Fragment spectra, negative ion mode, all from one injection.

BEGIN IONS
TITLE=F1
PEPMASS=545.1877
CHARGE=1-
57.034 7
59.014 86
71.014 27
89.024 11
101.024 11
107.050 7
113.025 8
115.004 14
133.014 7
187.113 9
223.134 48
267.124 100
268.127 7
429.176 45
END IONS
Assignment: Ion formula C24H33O14-; adduct and structure open. Collision energy 27.5.
Fragment ions: 57.034 C3H5O- | 59.014 C2H3O2- | 71.014 C3H3O2- | 89.024 C3H5O3- | 101.024 C4H5O3- | 107.050 C7H7O- | 113.025 C5H5O3- | 115.004 C4H3O4- | 133.014 C4H5O5- | 187.113 C13H15O- | 223.134 C13H19O3- | 267.124 C14H19O5- | 429.176 C20H29O10-

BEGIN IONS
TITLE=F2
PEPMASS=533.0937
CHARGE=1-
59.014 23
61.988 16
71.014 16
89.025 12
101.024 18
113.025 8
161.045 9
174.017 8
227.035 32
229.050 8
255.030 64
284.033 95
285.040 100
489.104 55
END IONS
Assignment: Ion formula C24H21O14-; adduct and structure open. Likely class: Flavonoids. Collision energy 27.5.
Fragment ions: 59.014 C2H3O2- | 71.014 C3H3O2- | 89.025 C3H5O3- | 101.024 C4H5O3- | 113.025 C5H5O3- | 161.045 C6H9O5- | 227.035 C13H7O4- | 229.050 C13H9O4- | 284.033 C15H8O6-• | 285.040 C15H9O6- | 489.104 C23H21O12- (loss of CO2)

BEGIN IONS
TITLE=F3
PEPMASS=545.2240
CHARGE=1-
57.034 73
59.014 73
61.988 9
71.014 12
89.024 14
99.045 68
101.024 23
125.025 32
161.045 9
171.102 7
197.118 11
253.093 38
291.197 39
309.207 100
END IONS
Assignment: Ion formula C25H37O13-; adduct and structure open. Collision energy 27.5.
Fragment ions: 57.034 C3H5O- | 59.014 C2H3O2- | 71.014 C3H3O2- | 89.024 C3H5O3- | 99.045 C5H7O2- | 101.024 C4H5O3- | 125.025 C6H5O3- | 161.045 C6H9O5- | 171.102 C9H15O3- | 197.118 C11H17O3- | 253.093 C9H17O8- | 291.197 C18H27O3- | 309.207 C18H29O4-

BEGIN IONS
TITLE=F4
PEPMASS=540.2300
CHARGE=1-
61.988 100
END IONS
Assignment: Precursor ion composition C22H38NO14-; no structure assigned. Collision energy 27.5.

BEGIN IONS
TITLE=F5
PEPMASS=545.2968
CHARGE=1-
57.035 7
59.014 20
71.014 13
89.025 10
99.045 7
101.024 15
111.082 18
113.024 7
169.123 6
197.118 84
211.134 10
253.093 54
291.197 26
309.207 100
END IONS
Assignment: Ion formula C27H45O11-; adduct and structure open. Collision energy 27.5.
Fragment ions: 57.035 C3H5O- | 59.014 C2H3O2- | 71.014 C3H3O2- | 89.025 C3H5O3- | 99.045 C5H7O2- | 101.024 C4H5O3- | 111.082 C7H11O- | 113.024 C5H5O3- | 169.123 C10H17O2- | 197.118 C11H17O3- | 211.134 C12H19O3- | 253.093 C9H17O8- | 291.197 C18H27O3- | 309.207 C18H29O4-

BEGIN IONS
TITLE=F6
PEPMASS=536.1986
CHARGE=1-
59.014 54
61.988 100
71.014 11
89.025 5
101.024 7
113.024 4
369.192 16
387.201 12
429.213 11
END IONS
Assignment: The ion is best explained as C22H34NO14-. Collision energy 27.5.
Fragment ions: 59.014 C2H3O2- | 71.014 C3H3O2- | 89.025 C3H5O3- | 101.024 C4H5O3- | 113.024 C5H5O3- | 369.192 C19H29O7- | 429.213 C21H33O9-

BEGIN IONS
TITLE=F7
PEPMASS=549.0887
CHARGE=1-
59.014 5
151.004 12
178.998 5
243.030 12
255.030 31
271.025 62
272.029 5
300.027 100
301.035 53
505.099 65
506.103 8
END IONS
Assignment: C24H21O15-; most likely C24H22O15 as [M-H]-. No structure assigned. Likely class: Flavonoids. Collision energy 27.5.
Ranked candidates for C24H22O15 [M-H]-: Quercetin 3-O-malonylglucoside, O=C(O)CC(=O)OCC1OC(Oc2c(-c3ccc(O)c(O)c3)oc3cc(O)cc(O)c3c2=O)C(O)C(O)C1O, p=0.30 | O=C(O)CC(=O)OC1C(Oc2c(-c3ccc(O)c(O)c3)oc3cc(O)cc(O)c3c2=O)OC(CO)C(O)C1O, p=0.08 | O=C(O)CC(=O)OC1C(O)C(CO)OC(Oc2c(-c3ccc(O)c(O)c3)oc3cc(O)cc(O)c3c2=O)C1O, p=0.06 | something else, p=0.56
Fragment ions: 59.014 C2H3O2- | 243.030 C13H7O5- | 300.027 C15H8O7-• | 301.035 C15H9O7- | 505.099 C23H21O13- (loss of CO2)

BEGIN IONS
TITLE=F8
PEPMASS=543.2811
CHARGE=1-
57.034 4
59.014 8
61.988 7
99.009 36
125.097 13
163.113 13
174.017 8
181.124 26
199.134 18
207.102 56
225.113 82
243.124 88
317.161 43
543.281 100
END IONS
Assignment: Ion formula C27H43O11-; adduct and structure open. Collision energy 27.5.
Fragment ions: 57.034 C3H5O- | 59.014 C2H3O2- | 99.009 C4H3O3- | 125.097 C8H13O- | 163.113 C11H15O- | 181.124 C11H17O2- | 199.134 C11H19O3- | 207.102 C12H15O3- | 225.113 C12H17O4- | 243.124 C12H19O5- | 317.161 C15H25O7- | 543.281 C27H43O11- precursor

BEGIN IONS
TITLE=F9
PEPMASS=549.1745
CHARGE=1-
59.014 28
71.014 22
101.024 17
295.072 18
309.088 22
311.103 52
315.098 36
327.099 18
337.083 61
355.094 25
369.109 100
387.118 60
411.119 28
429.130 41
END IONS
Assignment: Formula only (level 4): ion C23H29ClF3N4O6-; adduct uncertain. Collision energy 27.5.
Fragment ions: 59.014 C2H3O2- | 71.014 C3H3O2- | 101.024 C4H5O3- | 309.088 C14H17ClF3O2- | 327.099 C14H19ClF3O3- | 337.083 C15H17ClF3O3-

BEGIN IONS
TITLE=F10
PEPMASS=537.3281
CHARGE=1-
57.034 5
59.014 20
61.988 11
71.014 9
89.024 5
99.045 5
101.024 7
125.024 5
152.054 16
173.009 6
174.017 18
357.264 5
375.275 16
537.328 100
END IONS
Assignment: Ion formula C26H49O11-; adduct and structure open. Collision energy 27.5.
Fragment ions: 57.034 C3H5O- | 59.014 C2H3O2- | 71.014 C3H3O2- | 89.024 C3H5O3- | 99.045 C5H7O2- | 101.024 C4H5O3- | 125.024 C6H5O3- | 173.009 C6H5O6- | 174.017 C6H6O6-• | 375.275 C20H39O6- | 537.328 C26H49O11- precursor

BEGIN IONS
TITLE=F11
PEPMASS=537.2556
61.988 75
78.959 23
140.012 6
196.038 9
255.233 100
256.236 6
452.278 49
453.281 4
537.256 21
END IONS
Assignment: Unknown. Collision energy 27.5.

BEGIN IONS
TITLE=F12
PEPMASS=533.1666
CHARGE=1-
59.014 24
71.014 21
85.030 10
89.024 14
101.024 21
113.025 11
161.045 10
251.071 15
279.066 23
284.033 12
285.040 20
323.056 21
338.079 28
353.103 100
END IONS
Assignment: C26H29O12-; most likely C26H30O12 as [M-H]-. No structure assigned. Collision energy 27.5.
Fragment ions: 59.014 C2H3O2- | 71.014 C3H3O2- | 85.030 C4H5O2- | 89.024 C3H5O3- | 101.024 C4H5O3- | 113.025 C5H5O3- | 161.045 C6H9O5- | 251.071 C16H11O3- | 279.066 C17H11O4- | 284.033 C15H8O6-• | 285.040 C15H9O6- | 323.056 C18H11O6- | 338.079 C19H14O6-• | 353.103 C20H17O6-

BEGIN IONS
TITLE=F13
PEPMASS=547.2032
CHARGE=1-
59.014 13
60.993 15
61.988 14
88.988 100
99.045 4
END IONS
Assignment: Ion formula C24H35O14-; adduct and structure open. Collision energy 27.5.
Fragment ions: 59.014 C2H3O2- | 60.993 CHO3- | 88.988 C2HO4- | 99.045 C5H7O2-

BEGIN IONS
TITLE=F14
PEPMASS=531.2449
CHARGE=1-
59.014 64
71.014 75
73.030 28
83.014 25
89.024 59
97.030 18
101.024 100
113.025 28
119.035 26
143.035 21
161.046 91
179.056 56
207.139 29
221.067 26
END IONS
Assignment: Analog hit: Orcinol gentiobioside | Cc1cc(O)cc(OC2OC(COC3OC(CO)C(O)C(O)C3O)C(O)C(O)C2O)c1 | [M-H]- | delta +84.0939 | +C6H12. So [M-H]- of C25H40O12. Treat the relationship as a lead only. Collision energy 27.5.
Fragment ions: 59.014 C2H3O2- | 71.014 C3H3O2- | 73.030 C3H5O2- | 83.014 C4H3O2- | 89.024 C3H5O3- | 97.030 C5H5O2- | 101.024 C4H5O3- | 113.025 C5H5O3- | 119.035 C4H7O4- | 143.035 C6H7O4- | 161.046 C6H9O5- | 179.056 C6H11O6- | 207.139 C13H19O2- | 221.067 C8H13O7-

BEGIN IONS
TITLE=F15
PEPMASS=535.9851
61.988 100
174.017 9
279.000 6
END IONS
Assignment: Unknown. Collision energy 27.5.

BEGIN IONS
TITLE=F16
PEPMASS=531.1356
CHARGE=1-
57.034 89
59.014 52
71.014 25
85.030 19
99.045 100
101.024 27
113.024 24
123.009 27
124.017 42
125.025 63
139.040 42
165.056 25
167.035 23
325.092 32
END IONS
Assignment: Tentative composition C22H27O15-. Collision energy 27.5.
Fragment ions: 57.034 C3H5O- | 59.014 C2H3O2- | 71.014 C3H3O2- | 85.030 C4H5O2- | 99.045 C5H7O2- | 101.024 C4H5O3- | 113.024 C5H5O3- | 124.017 C6H4O3-• | 125.025 C6H5O3- | 139.040 C7H7O3- | 165.056 C9H9O3- | 167.035 C8H7O4-

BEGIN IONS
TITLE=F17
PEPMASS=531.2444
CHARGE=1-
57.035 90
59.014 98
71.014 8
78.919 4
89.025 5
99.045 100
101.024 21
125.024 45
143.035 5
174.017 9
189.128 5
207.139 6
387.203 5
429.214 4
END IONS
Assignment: C25H39O12-; most likely C25H40O12 as [M-H]-. No structure assigned. Likely class: Saccharolipids. Collision energy 27.5.
Fragment ions: 57.035 C3H5O- | 59.014 C2H3O2- | 71.014 C3H3O2- | 89.025 C3H5O3- | 99.045 C5H7O2- | 101.024 C4H5O3- | 125.024 C6H5O3- | 143.035 C6H7O4- | 189.128 C13H17O- | 207.139 C13H19O2- | 387.203 C19H31O8- | 429.214 C21H33O9-

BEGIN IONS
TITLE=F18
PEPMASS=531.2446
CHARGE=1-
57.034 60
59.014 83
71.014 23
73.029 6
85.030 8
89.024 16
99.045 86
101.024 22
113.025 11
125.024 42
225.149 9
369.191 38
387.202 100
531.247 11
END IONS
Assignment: C25H39O12-; most likely C25H40O12 as [M-H]-. No structure assigned. Likely class: Saccharolipids. Collision energy 27.5.
Fragment ions: 57.034 C3H5O- | 59.014 C2H3O2- | 71.014 C3H3O2- | 73.029 C3H5O2- | 85.030 C4H5O2- | 89.024 C3H5O3- | 99.045 C5H7O2- | 101.024 C4H5O3- | 113.025 C5H5O3- | 125.024 C6H5O3- | 225.149 C13H21O3- | 387.202 C19H31O8- | 531.247 C25H39O12- precursor

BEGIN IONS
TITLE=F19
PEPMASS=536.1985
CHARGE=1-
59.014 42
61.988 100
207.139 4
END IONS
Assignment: Formula only (level 4): ion C22H34NO14-; adduct uncertain. Collision energy 27.5.
Fragment ions: 59.014 C2H3O2- | 207.139 C13H19O2-

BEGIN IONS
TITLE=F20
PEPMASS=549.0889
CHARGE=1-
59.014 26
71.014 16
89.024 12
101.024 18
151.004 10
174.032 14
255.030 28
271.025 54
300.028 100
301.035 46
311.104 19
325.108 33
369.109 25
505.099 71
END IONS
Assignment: C24H21O15-; most likely C24H22O15 as [M-H]-. No structure assigned. Likely class: Flavonoids. Collision energy 27.5.
Ranked candidates for C24H22O15 [M-H]-: Quercetin 3-O-malonylglucoside, O=C(O)CC(=O)OCC1OC(Oc2c(-c3ccc(O)c(O)c3)oc3cc(O)cc(O)c3c2=O)C(O)C(O)C1O, p=0.30 | O=C(O)CC(=O)OC1C(Oc2c(-c3ccc(O)c(O)c3)oc3cc(O)cc(O)c3c2=O)OC(CO)C(O)C1O, p=0.08 | O=C(O)CC(=O)OC1C(O)C(CO)OC(Oc2c(-c3ccc(O)c(O)c3)oc3cc(O)cc(O)c3c2=O)C1O, p=0.06 | something else, p=0.56
Fragment ions: 59.014 C2H3O2- | 71.014 C3H3O2- | 89.024 C3H5O3- | 101.024 C4H5O3- | 174.032 C10H6O3-• | 300.028 C15H8O7-• | 325.108 C19H17O5- | 505.099 C23H21O13- (loss of CO2)

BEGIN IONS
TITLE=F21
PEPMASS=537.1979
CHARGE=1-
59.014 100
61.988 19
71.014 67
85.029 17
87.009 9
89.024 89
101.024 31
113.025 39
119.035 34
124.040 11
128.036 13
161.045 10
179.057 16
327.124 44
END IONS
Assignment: Ion formula C26H33O12-; adduct and structure open. Collision energy 27.5.
Fragment ions: 59.014 C2H3O2- | 71.014 C3H3O2- | 85.029 C4H5O2- | 87.009 C3H3O3- | 89.024 C3H5O3- | 101.024 C4H5O3- | 113.025 C5H5O3- | 119.035 C4H7O4- | 161.045 C6H9O5- | 179.057 C6H11O6- | 327.124 C19H19O5-

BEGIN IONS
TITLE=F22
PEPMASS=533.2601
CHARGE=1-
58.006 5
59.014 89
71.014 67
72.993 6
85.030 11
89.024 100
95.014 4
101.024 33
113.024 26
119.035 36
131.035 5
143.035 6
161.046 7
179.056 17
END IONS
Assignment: Ion formula C25H41O12-; adduct and structure open. Collision energy 27.5.
Fragment ions: 59.014 C2H3O2- | 71.014 C3H3O2- | 72.993 C2HO3- | 85.030 C4H5O2- | 89.024 C3H5O3- | 95.014 C5H3O2- | 101.024 C4H5O3- | 113.024 C5H5O3- | 119.035 C4H7O4- | 131.035 C5H7O4- | 143.035 C6H7O4- | 161.046 C6H9O5- | 179.056 C6H11O6-

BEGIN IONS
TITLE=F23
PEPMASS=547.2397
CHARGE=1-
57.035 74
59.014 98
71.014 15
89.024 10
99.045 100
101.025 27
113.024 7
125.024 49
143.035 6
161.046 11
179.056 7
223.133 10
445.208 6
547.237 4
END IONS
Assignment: C25H39O13-; most likely C25H40O13 as [M-H]-. No structure assigned. Likely class: Saccharolipids. Collision energy 27.5.
Fragment ions: 57.035 C3H5O- | 59.014 C2H3O2- | 71.014 C3H3O2- | 89.024 C3H5O3- | 99.045 C5H7O2- | 101.025 C4H5O3- | 113.024 C5H5O3- | 125.024 C6H5O3- | 143.035 C6H7O4- | 161.046 C6H9O5- | 179.056 C6H11O6- | 223.133 C13H19O3- | 445.208 C21H33O10- | 547.237 C25H39O13- precursor

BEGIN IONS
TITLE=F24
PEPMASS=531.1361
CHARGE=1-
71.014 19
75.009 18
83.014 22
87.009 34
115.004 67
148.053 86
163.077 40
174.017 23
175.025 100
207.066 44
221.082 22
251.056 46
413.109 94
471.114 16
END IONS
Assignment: Tentative composition C22H27O15-. Collision energy 27.5.
Fragment ions: 71.014 C3H3O2- | 75.009 C2H3O3- | 83.014 C4H3O2- | 87.009 C3H3O3- | 115.004 C4H3O4- | 148.053 C9H8O2-• | 163.077 C10H11O2- | 174.017 C6H6O6-• | 175.025 C6H7O6- | 207.066 C11H11O4- | 221.082 C12H13O4- | 251.056 C12H11O6- | 413.109 C18H21O11- | 471.114 C20H23O13- (loss of C2H4O2)

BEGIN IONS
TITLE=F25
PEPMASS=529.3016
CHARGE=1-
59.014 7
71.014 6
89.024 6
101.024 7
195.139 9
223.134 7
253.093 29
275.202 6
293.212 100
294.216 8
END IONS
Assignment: Ion formula C27H45O10-; adduct and structure open. Likely class: Fatty Acyls. Collision energy 27.5.
Fragment ions: 59.014 C2H3O2- | 71.014 C3H3O2- | 89.024 C3H5O3- | 101.024 C4H5O3- | 195.139 C12H19O2- | 223.134 C13H19O3- | 253.093 C9H17O8- | 275.202 C18H27O2- | 293.212 C18H29O3-

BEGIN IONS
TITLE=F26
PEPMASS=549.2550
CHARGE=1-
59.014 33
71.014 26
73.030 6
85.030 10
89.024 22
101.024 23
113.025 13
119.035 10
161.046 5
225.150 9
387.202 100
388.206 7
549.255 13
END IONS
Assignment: C25H41O13-; most likely C25H42O13 as [M-H]-. No structure assigned. Collision energy 27.5.
Fragment ions: 59.014 C2H3O2- | 71.014 C3H3O2- | 73.030 C3H5O2- | 85.030 C4H5O2- | 89.024 C3H5O3- | 101.024 C4H5O3- | 113.025 C5H5O3- | 119.035 C4H7O4- | 161.046 C6H9O5- | 225.150 C13H21O3- | 387.202 C19H31O8- | 549.255 C25H41O13- precursor

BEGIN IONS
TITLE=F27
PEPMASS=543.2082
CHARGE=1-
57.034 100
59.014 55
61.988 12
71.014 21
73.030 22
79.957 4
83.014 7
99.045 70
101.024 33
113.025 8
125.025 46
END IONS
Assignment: Ion formula C25H35O13-; adduct and structure open. Collision energy 27.5.
Fragment ions: 57.034 C3H5O- | 59.014 C2H3O2- | 71.014 C3H3O2- | 73.030 C3H5O2- | 83.014 C4H3O2- | 99.045 C5H7O2- | 101.024 C4H5O3- | 113.025 C5H5O3- | 125.025 C6H5O3-

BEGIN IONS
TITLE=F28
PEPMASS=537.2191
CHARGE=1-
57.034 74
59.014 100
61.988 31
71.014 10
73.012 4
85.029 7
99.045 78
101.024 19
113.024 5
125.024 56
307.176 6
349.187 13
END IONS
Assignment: Ion formula C23H37O14-; adduct and structure open. Collision energy 27.5.
Fragment ions: 57.034 C3H5O- | 59.014 C2H3O2- | 71.014 C3H3O2- | 85.029 C4H5O2- | 99.045 C5H7O2- | 101.024 C4H5O3- | 113.024 C5H5O3- | 125.024 C6H5O3- | 307.176 C14H27O7- | 349.187 C16H29O8-

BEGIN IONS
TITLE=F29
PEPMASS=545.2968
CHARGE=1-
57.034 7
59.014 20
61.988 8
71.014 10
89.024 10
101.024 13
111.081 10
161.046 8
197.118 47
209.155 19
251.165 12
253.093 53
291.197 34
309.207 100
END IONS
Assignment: Ion formula C27H45O11-; adduct and structure open. Collision energy 27.5.
Fragment ions: 57.034 C3H5O- | 59.014 C2H3O2- | 71.014 C3H3O2- | 89.024 C3H5O3- | 101.024 C4H5O3- | 111.081 C7H11O- | 161.046 C6H9O5- | 197.118 C11H17O3- | 209.155 C13H21O2- | 251.165 C15H23O3- | 253.093 C9H17O8- | 291.197 C18H27O3- | 309.207 C18H29O4-

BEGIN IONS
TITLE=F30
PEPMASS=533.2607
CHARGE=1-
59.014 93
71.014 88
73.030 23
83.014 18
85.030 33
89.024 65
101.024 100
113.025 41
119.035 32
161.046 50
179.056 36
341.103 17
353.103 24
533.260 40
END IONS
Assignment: Ion formula C25H41O12-; adduct and structure open. Collision energy 27.5.
Fragment ions: 59.014 C2H3O2- | 71.014 C3H3O2- | 73.030 C3H5O2- | 83.014 C4H3O2- | 85.030 C4H5O2- | 89.024 C3H5O3- | 101.024 C4H5O3- | 113.025 C5H5O3- | 119.035 C4H7O4- | 161.046 C6H9O5- | 179.056 C6H11O6- | 533.260 C25H41O12- precursor

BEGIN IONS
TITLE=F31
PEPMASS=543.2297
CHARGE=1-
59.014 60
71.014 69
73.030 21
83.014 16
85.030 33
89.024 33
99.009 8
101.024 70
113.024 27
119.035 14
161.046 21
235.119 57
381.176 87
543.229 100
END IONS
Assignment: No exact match. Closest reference: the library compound, CC12CCC(C(OC3OC(COC4OCC(O)(CO)C4O)C(O)C(O)C3O)C1)C(C)(C)O2 ([M+HCOO]- 509.2240), shifted by +34.0055 (+H2O2). Ion C22H39O15-, neutral C21H38O13. Probably two hydroxyls across a double bond; the site is not known. The formula is firmer than the structure. Collision energy 27.5.
Fragment ions: 59.014 C2H3O2- | 71.014 C3H3O2- | 73.030 C3H5O2- | 83.014 C4H3O2- | 85.030 C4H5O2- | 89.024 C3H5O3- | 99.009 C4H3O3- | 101.024 C4H5O3- | 113.024 C5H5O3- | 119.035 C4H7O4- | 161.046 C6H9O5- | 543.229 C22H39O15- precursor

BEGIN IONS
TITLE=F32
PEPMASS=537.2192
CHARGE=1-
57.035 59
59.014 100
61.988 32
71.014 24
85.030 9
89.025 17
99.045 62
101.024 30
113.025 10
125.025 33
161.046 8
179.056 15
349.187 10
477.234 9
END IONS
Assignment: Ion formula C23H37O14-; adduct and structure open. Collision energy 27.5.
Fragment ions: 57.035 C3H5O- | 59.014 C2H3O2- | 71.014 C3H3O2- | 85.030 C4H5O2- | 89.025 C3H5O3- | 99.045 C5H7O2- | 101.024 C4H5O3- | 113.025 C5H5O3- | 125.025 C6H5O3- | 161.046 C6H9O5- | 179.056 C6H11O6- | 349.187 C16H29O8-

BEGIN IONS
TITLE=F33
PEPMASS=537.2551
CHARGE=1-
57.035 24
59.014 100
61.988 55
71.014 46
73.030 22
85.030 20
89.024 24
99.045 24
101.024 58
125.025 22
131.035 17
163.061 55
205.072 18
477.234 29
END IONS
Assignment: Ion formula C24H41O13-; adduct and structure open. Collision energy 27.5.
Fragment ions: 57.035 C3H5O- | 59.014 C2H3O2- | 71.014 C3H3O2- | 73.030 C3H5O2- | 85.030 C4H5O2- | 89.024 C3H5O3- | 99.045 C5H7O2- | 101.024 C4H5O3- | 125.025 C6H5O3- | 131.035 C5H7O4- | 163.061 C6H11O5- | 205.072 C8H13O6- | 477.234 C22H37O11- (loss of C2H4O2)

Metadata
Source given for the study: Allium macrostemon
Instrument: Q Exactive
Project: Reference metabolome of Allium macrostemon, several tissues, redundant spectra removed
